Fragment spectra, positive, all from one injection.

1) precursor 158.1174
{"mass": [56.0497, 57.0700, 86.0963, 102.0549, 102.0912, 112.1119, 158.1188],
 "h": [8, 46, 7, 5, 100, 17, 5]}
Likely formula C8H15NO2 ([M+H]+, ion C8H16NO2+). Observed at 6.0 min.
Fragment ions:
- 56.0497: C3H6N+ loss of C5H10O2
- 57.0700: C4H9+ loss of C4H7NO2
- 86.0963: C5H12N+ loss of C3H4O2
- 102.0549: C4H8NO2+ loss of C4H8
- 102.0912: C5H12NO+ loss of C3H4O
- 112.1119: C7H14N+ loss of CH2O2
- 158.1188: C8H16NO2+ precursor

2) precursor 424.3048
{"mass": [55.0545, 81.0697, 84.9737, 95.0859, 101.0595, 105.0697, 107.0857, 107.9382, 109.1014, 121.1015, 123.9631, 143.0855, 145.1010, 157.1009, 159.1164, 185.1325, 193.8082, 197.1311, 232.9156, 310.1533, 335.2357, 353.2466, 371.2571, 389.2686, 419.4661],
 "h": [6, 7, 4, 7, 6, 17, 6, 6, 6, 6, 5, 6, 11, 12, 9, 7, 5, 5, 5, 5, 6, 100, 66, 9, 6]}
Ion formula C24H42NO5+; adduct and structure open. Class: Steroids and steroid derivatives. Observed at 6.0 min.
Fragment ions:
- 55.0545: C4H7+
- 81.0697: C6H9+
- 95.0859: C7H11+
- 101.0595: C5H9O2+
- 105.0697: C8H9+
- 107.0857: C8H11+
- 109.1014: C8H13+
- 121.1015: C9H13+
- 143.0855: C11H11+
- 145.1010: C11H13+
- 157.1009: C12H13+
- 159.1164: C12H15+
- 185.1325: C14H17+
- 335.2357: C24H31O+ loss of H11NO4
- 353.2466: C24H33O2+ loss of H9NO3
- 371.2571: C24H35O3+ loss of 2 H2O + NH3
- 389.2686: C24H37O4+ loss of H2O + NH3

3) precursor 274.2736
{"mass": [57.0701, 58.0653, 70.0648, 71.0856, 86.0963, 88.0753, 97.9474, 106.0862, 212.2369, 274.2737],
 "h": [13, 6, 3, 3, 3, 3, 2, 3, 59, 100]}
Likely formula C16H35NO2 ([M+H]+, ion C16H36NO2+). Observed at 6.1 min.
Fragment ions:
- 57.0701: C4H9+
- 58.0653: C3H8N+
- 70.0648: C4H8N+
- 71.0856: C5H11+
- 86.0963: C5H12N+ loss of C11H24O2
- 88.0753: C4H10NO+ loss of C12H26O
- 106.0862: C4H12NO2+ loss of C12H24
- 212.2369: C14H30N+ loss of C2H6O2
- 274.2737: C16H36NO2+ precursor
Structure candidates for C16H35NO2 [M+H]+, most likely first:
- 2-[2-(dodecylamino)ethoxy]ethanol, CCCCCCCCCCCCNCCOCCO 8%
- Lauryldiethanolamine, CCCCCCCCCCCCN(CCO)CCO 5%
- not listed 87%

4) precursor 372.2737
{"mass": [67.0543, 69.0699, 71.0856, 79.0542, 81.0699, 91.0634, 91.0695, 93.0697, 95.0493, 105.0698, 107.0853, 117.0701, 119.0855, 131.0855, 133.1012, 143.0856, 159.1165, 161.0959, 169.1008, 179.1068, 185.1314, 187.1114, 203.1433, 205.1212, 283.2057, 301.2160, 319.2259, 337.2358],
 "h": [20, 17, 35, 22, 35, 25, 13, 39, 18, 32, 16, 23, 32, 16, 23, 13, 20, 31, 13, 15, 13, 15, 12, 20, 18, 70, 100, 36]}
Ion formula C20H38NO5+; adduct and structure open. Observed at 6.1 min.
Fragment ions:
- 67.0543: C5H7+
- 69.0699: C5H9+
- 71.0856: C5H11+
- 79.0542: C6H7+
- 81.0699: C6H9+
- 93.0697: C7H9+
- 95.0493: C6H7O+
- 105.0698: C8H9+
- 107.0853: C8H11+
- 117.0701: C9H9+
- 119.0855: C9H11+
- 131.0855: C10H11+
- 133.1012: C10H13+
- 143.0856: C11H11+
- 159.1165: C12H15+
- 161.0959: C11H13O+
- 169.1008: C13H13+
- 179.1068: C11H15O2+ loss of C9H23NO3
- 185.1314: C14H17+ loss of C6H21NO5
- 187.1114: C13H15O+ loss of C7H23NO4
- 203.1433: C14H19O+ loss of C6H19NO4
- 283.2057: C20H27O+ loss of H11NO4
- 301.2160: C20H29O2+ loss of H9NO3
- 319.2259: C20H31O3+ loss of 2 H2O + NH3

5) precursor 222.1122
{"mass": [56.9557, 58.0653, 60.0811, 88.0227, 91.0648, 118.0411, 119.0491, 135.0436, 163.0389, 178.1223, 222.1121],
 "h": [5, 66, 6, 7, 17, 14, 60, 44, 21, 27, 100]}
Ion formula C12H16NO3+; adduct and structure open. Observed at 6.1 min.
Fragment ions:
- 58.0653: C3H8N+ loss of C9H8O3
- 60.0811: C3H10N+ loss of C9H6O3
- 118.0411: C8H6O+•
- 119.0491: C8H7O+ loss of C4H9NO2
- 135.0436: C8H7O2+ loss of C4H9NO
- 163.0389: C9H7O3+ loss of C3H9N
- 178.1223: C11H16NO+ loss of CO2
- 222.1121: C12H16NO3+ precursor

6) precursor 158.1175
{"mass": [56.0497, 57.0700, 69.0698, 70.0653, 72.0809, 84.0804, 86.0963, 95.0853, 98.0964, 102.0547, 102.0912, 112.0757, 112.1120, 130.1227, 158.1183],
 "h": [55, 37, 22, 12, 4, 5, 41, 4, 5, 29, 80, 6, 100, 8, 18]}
Likely formula C8H15NO2 ([M+H]+, ion C8H16NO2+). Observed at 6.1 min.
Fragment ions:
- 56.0497: C3H6N+ loss of C5H10O2
- 57.0700: C4H9+ loss of C4H7NO2
- 69.0698: C5H9+ loss of C3H7NO2
- 70.0653: C4H8N+ loss of C4H8O2
- 72.0809: C4H10N+ loss of C4H6O2
- 84.0804: C5H10N+ loss of C3H6O2
- 86.0963: C5H12N+ loss of C3H4O2
- 95.0853: C7H11+ loss of CH5NO2
- 98.0964: C6H12N+ loss of C2H4O2
- 102.0547: C4H8NO2+ loss of C4H8
- 102.0912: C5H12NO+ loss of C3H4O
- 112.0757: C6H10NO+ loss of C2H6O
- 112.1120: C7H14N+ loss of CH2O2
- 130.1227: C7H16NO+ loss of CO
- 158.1183: C8H16NO2+ precursor

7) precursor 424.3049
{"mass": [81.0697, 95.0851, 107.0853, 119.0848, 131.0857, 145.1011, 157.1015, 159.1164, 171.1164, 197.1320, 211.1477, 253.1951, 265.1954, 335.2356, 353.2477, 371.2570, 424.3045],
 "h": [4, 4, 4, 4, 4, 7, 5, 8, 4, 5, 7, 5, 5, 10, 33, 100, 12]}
Formula C24H38O5, ion [M+NH4]+. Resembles 3-Dehydrocholic acid (OC(=O)CCC(C)C1CCC2C3C(O)CC4CC(=O)CCC4(C)C3CC(O)C12C) but not peak for peak; possibly an isomer. (Lipids and lipid-like molecules > Steroids and steroid derivatives). Observed at 6.1 min.
Fragment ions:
- 81.0697: C6H9+
- 95.0851: C7H11+
- 107.0853: C8H11+
- 119.0848: C9H11+
- 131.0857: C10H11+
- 145.1011: C11H13+
- 157.1015: C12H13+
- 159.1164: C12H15+
- 171.1164: C13H15+
- 197.1320: C15H17+
- 211.1477: C16H19+
- 335.2356: C24H31O+ loss of H11NO4
- 353.2477: C24H33O2+ loss of H9NO3
- 371.2570: C24H35O3+ loss of 2 H2O + NH3
- 424.3045: C24H42NO5+ precursor

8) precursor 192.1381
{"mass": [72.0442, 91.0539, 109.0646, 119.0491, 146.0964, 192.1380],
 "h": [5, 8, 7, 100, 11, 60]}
Level 2: DEET | C12H17NO | [M+H]+ | CCN(CC)C(=O)c1cccc(C)c1. Compound class: Benzenoids > Benzene and substituted derivatives. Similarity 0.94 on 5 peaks. Observed at 6.1 min.
Fragment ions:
- 72.0442: C3H6NO+ loss of C9H12
- 91.0539: C7H7+ (piece *c1cccc(C)c1)
- 109.0646: C7H9O+ loss of C5H9N
- 119.0491: C8H7O+ (piece *C(=O)c1cccc(C)c1)
- 192.1380: C12H18NO+ precursor

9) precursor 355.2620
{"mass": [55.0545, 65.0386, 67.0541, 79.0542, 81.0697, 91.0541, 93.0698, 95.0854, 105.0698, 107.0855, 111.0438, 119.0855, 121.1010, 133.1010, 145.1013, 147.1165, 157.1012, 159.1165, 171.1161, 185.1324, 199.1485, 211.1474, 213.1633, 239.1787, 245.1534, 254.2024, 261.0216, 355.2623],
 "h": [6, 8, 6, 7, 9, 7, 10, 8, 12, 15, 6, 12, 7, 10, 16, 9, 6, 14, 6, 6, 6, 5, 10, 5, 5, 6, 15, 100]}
Ion formula C24H35O2+; adduct and structure open. Class: Steroids and steroid derivatives. Possibly formed in the source. Observed at 6.2 min.
Fragment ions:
- 55.0545: C4H7+
- 65.0386: C5H5+
- 67.0541: C5H7+
- 79.0542: C6H7+
- 81.0697: C6H9+
- 91.0541: C7H7+
- 93.0698: C7H9+
- 95.0854: C7H11+
- 105.0698: C8H9+
- 107.0855: C8H11+
- 111.0438: C6H7O2+
- 119.0855: C9H11+
- 121.1010: C9H13+
- 133.1010: C10H13+
- 145.1013: C11H13+
- 147.1165: C11H15+
- 157.1012: C12H13+ loss of C12H22O2
- 159.1165: C12H15+ loss of C12H20O2
- 171.1161: C13H15+ loss of C11H20O2
- 185.1324: C14H17+ loss of C10H18O2
- 199.1485: C15H19+ loss of C9H16O2
- 211.1474: C16H19+ loss of C8H16O2
- 213.1633: C16H21+ loss of C8H14O2
- 239.1787: C18H23+ loss of C6H12O2
- 245.1534: C16H21O2+ loss of C8H14
- 254.2024: C19H26+•
- 355.2623: C24H35O2+ precursor

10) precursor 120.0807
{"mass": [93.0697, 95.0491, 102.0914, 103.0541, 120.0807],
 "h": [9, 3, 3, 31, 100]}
Ion formula C8H10N+; adduct and structure open. Observed at 6.2 min.
Fragment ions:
- 93.0697: C7H9+ loss of HCN
- 103.0541: C8H7+ loss of NH3
- 120.0807: C8H10N+ precursor

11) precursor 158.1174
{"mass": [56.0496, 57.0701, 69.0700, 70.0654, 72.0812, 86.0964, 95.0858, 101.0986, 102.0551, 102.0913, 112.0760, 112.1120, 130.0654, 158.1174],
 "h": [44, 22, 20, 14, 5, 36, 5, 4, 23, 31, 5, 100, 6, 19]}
Likely formula C8H15NO2 ([M+H]+, ion C8H16NO2+). Observed at 6.2 min.
Fragment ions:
- 56.0496: C3H6N+ loss of C5H10O2
- 57.0701: C4H9+ loss of C4H7NO2
- 69.0700: C5H9+ loss of C3H7NO2
- 70.0654: C4H8N+ loss of C4H8O2
- 72.0812: C4H10N+ loss of C4H6O2
- 86.0964: C5H12N+ loss of C3H4O2
- 95.0858: C7H11+ loss of CH5NO2
- 102.0551: C4H8NO2+ loss of C4H8
- 102.0913: C5H12NO+ loss of C3H4O
- 112.0760: C6H10NO+ loss of C2H6O
- 112.1120: C7H14N+ loss of CH2O2
- 158.1174: C8H16NO2+ precursor
Structure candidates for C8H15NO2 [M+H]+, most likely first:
- 2-(ethenylamino)-4-methylpentanoic acid, C=CNC(CC(C)C)C(=O)O 13%
- 2-methyl-4-(2-methylpropyl)-1,3-oxazolidin-5-one, CC(C)CC1NC(C)OC1=O 4%
- not listed 83%

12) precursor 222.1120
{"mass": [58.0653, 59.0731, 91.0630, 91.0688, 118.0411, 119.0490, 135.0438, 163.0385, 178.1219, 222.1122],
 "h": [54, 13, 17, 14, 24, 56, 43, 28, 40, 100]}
Ion formula C12H16NO3+; adduct and structure open. Observed at 6.2 min.
Fragment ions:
- 58.0653: C3H8N+ loss of C9H8O3
- 118.0411: C8H6O+•
- 119.0490: C8H7O+ loss of C4H9NO2
- 135.0438: C8H7O2+ loss of C4H9NO
- 163.0385: C9H7O3+ loss of C3H9N
- 178.1219: C11H16NO+ loss of CO2
- 222.1122: C12H16NO3+ precursor

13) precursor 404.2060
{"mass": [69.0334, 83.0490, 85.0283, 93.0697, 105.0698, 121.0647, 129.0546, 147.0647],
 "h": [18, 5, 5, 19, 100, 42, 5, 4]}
Likely formula C22H26O6 ([M+NH4]+, ion C22H30NO6+). Observed at 6.3 min.
Fragment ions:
- 69.0334: C4H5O+
- 83.0490: C5H7O+
- 85.0283: C4H5O2+
- 93.0697: C7H9+
- 105.0698: C8H9+
- 121.0647: C8H9O+
- 129.0546: C6H9O3+
- 147.0647: C6H11O4+
Structure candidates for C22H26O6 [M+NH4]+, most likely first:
- Cc1ccc(C2OC3COC(c4ccc(C)cc4)OC3C(C(O)CO)O2)cc1 47%
- Cc1ccc(C2OCC(C(O)C(O)C3COC(c4ccc(C)cc4)O3)O2)cc1 9%
- Cc1ccccc1C1OC2COC(c3ccccc3C)OC2C(C(O)CO)O1 4%
- Cc1ccc(C2OCC(C3OC(c4ccc(C)cc4)OC3C(O)CO)O2)cc1 3%
- not listed 37%

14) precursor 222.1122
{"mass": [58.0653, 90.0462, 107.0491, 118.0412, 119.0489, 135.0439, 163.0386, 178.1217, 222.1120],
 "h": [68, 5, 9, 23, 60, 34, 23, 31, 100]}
Ion formula C12H16NO3+; adduct and structure open. Observed at 6.3 min.
Fragment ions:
- 58.0653: C3H8N+ loss of C9H8O3
- 107.0491: C7H7O+ loss of C5H9NO2
- 118.0412: C8H6O+•
- 119.0489: C8H7O+ loss of C4H9NO2
- 135.0439: C8H7O2+ loss of C4H9NO
- 163.0386: C9H7O3+ loss of C3H9N
- 178.1217: C11H16NO+ loss of CO2
- 222.1120: C12H16NO3+ precursor

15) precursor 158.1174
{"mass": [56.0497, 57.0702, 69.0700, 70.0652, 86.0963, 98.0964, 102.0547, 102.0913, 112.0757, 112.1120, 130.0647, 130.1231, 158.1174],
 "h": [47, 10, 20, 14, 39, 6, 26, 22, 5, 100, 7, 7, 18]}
Likely formula C8H15NO2 ([M+H]+, ion C8H16NO2+). Observed at 6.3 min.
Fragment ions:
- 56.0497: C3H6N+ loss of C5H10O2
- 57.0702: C4H9+ loss of C4H7NO2
- 69.0700: C5H9+ loss of C3H7NO2
- 70.0652: C4H8N+ loss of C4H8O2
- 86.0963: C5H12N+ loss of C3H4O2
- 98.0964: C6H12N+ loss of C2H4O2
- 102.0547: C4H8NO2+ loss of C4H8
- 102.0913: C5H12NO+ loss of C3H4O
- 112.0757: C6H10NO+ loss of C2H6O
- 112.1120: C7H14N+ loss of CH2O2
- 130.1231: C7H16NO+ loss of CO
- 158.1174: C8H16NO2+ precursor
Structure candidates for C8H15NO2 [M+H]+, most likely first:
- 2-(ethenylamino)-4-methylpentanoic acid, C=CNC(CC(C)C)C(=O)O 13%
- 2-methyl-4-(2-methylpropyl)-1,3-oxazolidin-5-one, CC(C)CC1NC(C)OC1=O 4%
- not listed 83%

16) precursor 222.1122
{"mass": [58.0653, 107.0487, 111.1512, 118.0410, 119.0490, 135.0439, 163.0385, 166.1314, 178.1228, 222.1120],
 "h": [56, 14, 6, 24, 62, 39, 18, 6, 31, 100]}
Ion formula C12H16NO3+; adduct and structure open. Observed at 6.4 min.
Fragment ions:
- 58.0653: C3H8N+ loss of C9H8O3
- 107.0487: C7H7O+ loss of C5H9NO2
- 118.0410: C8H6O+•
- 119.0490: C8H7O+ loss of C4H9NO2
- 135.0439: C8H7O2+ loss of C4H9NO
- 163.0385: C9H7O3+ loss of C3H9N
- 178.1228: C11H16NO+ loss of CO2
- 222.1120: C12H16NO3+ precursor

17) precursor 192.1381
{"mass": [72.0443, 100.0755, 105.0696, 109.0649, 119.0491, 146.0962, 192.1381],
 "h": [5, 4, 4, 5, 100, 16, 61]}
C12H17NO, seen as [M+H]+. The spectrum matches DEET, CCN(CC)C(=O)c1cccc(C)c1 (MSI level 2). Compound class: Benzenoids > Benzene and substituted derivatives. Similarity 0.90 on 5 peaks. Observed at 6.4 min.
Fragment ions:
- 72.0443: C3H6NO+ loss of C9H12
- 100.0755: C5H10NO+ (piece *C(=O)N(CC)CC)
- 109.0649: C7H9O+ loss of C5H9N
- 119.0491: C8H7O+ (piece *C(=O)c1cccc(C)c1)
- 192.1381: C12H18NO+ precursor

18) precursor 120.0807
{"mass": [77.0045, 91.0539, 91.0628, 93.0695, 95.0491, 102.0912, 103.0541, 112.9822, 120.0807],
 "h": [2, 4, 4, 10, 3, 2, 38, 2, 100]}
Ion formula C8H10N+; adduct and structure open. Observed at 6.4 min.
Fragment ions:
- 91.0539: C7H7+ loss of CH3N
- 93.0695: C7H9+ loss of HCN
- 103.0541: C8H7+ loss of NH3
- 120.0807: C8H10N+ precursor

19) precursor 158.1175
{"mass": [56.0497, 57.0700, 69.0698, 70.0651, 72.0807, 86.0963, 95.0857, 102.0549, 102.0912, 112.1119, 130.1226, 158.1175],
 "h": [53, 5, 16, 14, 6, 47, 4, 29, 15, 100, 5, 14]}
Likely formula C8H15NO2 ([M+H]+, ion C8H16NO2+). Observed at 6.4 min.
Fragment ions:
- 56.0497: C3H6N+ loss of C5H10O2
- 57.0700: C4H9+ loss of C4H7NO2
- 69.0698: C5H9+ loss of C3H7NO2
- 70.0651: C4H8N+ loss of C4H8O2
- 72.0807: C4H10N+ loss of C4H6O2
- 86.0963: C5H12N+ loss of C3H4O2
- 95.0857: C7H11+ loss of CH5NO2
- 102.0549: C4H8NO2+ loss of C4H8
- 102.0912: C5H12NO+ loss of C3H4O
- 112.1119: C7H14N+ loss of CH2O2
- 130.1226: C7H16NO+ loss of CO
- 158.1175: C8H16NO2+ precursor
Structure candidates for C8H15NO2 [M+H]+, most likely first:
- 2-(ethenylamino)-4-methylpentanoic acid, C=CNC(CC(C)C)C(=O)O 13%
- 2-methyl-4-(2-methylpropyl)-1,3-oxazolidin-5-one, CC(C)CC1NC(C)OC1=O 4%
- not listed 83%

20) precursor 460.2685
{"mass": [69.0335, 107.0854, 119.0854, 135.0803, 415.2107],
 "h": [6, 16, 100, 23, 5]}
The ion is best explained as C26H38NO6+. Observed at 6.4 min.
Fragment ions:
- 69.0335: C4H5O+
- 107.0854: C8H11+
- 119.0854: C9H11+
- 135.0803: C9H11O+
- 415.2107: C24H31O6+ loss of C2H7N

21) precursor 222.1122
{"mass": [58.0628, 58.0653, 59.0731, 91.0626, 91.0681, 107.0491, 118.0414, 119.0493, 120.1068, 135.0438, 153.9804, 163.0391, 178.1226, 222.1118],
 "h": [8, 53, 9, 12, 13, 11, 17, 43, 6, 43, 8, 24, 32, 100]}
Ion formula C12H16NO3+; adduct and structure open. Observed at 6.4 min.
Fragment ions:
- 58.0653: C3H8N+ loss of C9H8O3
- 107.0491: C7H7O+ loss of C5H9NO2
- 118.0414: C8H6O+•
- 119.0493: C8H7O+ loss of C4H9NO2
- 135.0438: C8H7O2+ loss of C4H9NO
- 163.0391: C9H7O3+ loss of C3H9N
- 178.1226: C11H16NO+ loss of CO2
- 222.1118: C12H16NO3+ precursor

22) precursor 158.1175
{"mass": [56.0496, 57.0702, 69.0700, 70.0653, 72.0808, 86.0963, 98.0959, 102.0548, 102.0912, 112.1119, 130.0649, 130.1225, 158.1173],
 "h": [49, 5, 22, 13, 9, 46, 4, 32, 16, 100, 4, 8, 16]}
Likely formula C8H15NO2 ([M+H]+, ion C8H16NO2+). Observed at 6.5 min.
Fragment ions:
- 56.0496: C3H6N+ loss of C5H10O2
- 57.0702: C4H9+ loss of C4H7NO2
- 69.0700: C5H9+ loss of C3H7NO2
- 70.0653: C4H8N+ loss of C4H8O2
- 72.0808: C4H10N+ loss of C4H6O2
- 86.0963: C5H12N+ loss of C3H4O2
- 98.0959: C6H12N+ loss of C2H4O2
- 102.0548: C4H8NO2+ loss of C4H8
- 102.0912: C5H12NO+ loss of C3H4O
- 112.1119: C7H14N+ loss of CH2O2
- 130.1225: C7H16NO+ loss of CO
- 158.1173: C8H16NO2+ precursor
Structure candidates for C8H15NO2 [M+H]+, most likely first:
- 2-(ethenylamino)-4-methylpentanoic acid, C=CNC(CC(C)C)C(=O)O 13%
- 2-methyl-4-(2-methylpropyl)-1,3-oxazolidin-5-one, CC(C)CC1NC(C)OC1=O 4%
- not listed 83%

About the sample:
Source: Mus musculus
Instrument: Q Exactive
Run details: extract: 70% methanol; genotype: Baat knockout; material: jejunum
Study: BAAT knockout mouse metabolome
Repository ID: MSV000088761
